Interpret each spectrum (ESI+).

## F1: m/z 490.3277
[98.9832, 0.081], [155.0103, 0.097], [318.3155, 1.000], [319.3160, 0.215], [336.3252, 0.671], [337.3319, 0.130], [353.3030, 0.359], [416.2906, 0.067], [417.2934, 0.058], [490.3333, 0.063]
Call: Fragment formulas: 336.3252 C22H42NO+, 318.3155 C22H40N+. Likely formula C25H48NO6P ([M+H]+, ion C25H49NO6P+). Confidence 0.84. Eluted at 435 s.
Ranked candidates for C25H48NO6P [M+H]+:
CCC=CCC=CCC=CCCCCCCCCCCNCCOP(=O)(O)OCC(O)CO (in silico) (6%)
CCCCCCCCC=CCCCCCCCCC#COCC(O)COP(=O)(O)OCCN (4%)
not listed (90%)

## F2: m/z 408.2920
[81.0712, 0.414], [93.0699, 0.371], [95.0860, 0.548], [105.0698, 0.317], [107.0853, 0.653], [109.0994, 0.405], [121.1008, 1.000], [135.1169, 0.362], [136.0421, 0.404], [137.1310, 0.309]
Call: Peaks explained: 136.0421 C4H10NO2S+, 121.1008 C9H13+, 107.0853 C8H11+, 95.0860 C7H11+. Likely formula C24H41NO2S ([M+H]+, ion C24H42NO2S+). Confidence 0.95. Eluted at 458 s.
Ranked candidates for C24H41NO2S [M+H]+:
COC(=O)C(CS)NCC=C(C)CCC=C(C)CCC=C(C)CCC=C(C)C (19%)
not listed (81%)

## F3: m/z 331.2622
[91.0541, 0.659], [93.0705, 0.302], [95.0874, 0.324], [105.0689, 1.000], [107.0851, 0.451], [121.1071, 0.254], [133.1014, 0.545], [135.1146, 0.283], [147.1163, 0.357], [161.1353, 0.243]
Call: Fragments: 105.0689 C8H9+, 91.0541 C7H7+. The ion is C22H35O2+. Confidence 1.00. Eluted at 516 s.

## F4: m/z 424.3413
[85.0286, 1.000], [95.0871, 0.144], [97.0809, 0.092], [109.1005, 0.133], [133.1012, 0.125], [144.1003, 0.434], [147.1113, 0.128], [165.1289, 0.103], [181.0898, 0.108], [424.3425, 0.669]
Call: Assigned ions: 133.1012 C10H13+, 109.1005 C8H13+, 85.0286 C4H5O2+. The ion is C25H46NO4+. Confidence 0.97. Eluted at 432 s.

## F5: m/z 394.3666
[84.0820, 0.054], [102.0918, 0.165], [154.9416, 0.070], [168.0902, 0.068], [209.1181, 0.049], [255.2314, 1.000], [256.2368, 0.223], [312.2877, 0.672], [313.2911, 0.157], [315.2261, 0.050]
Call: Assigned ions: 312.2877 C19H38NO2+, 255.2314 C16H31O2+, 102.0918 C5H12NO+. The ion is C25H48NO2+. Confidence 0.90. Eluted at 466 s.

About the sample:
Sample origin: Homo sapiens
Mass spectrometer: maXis
Material: sputum
Method: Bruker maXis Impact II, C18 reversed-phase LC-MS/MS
Extract: ethyl acetate and methanol
Clinical group: cystic fibrosis
Dataset: Longitudinal CF Sputum Samples
Tags: Cystic Fibrosis
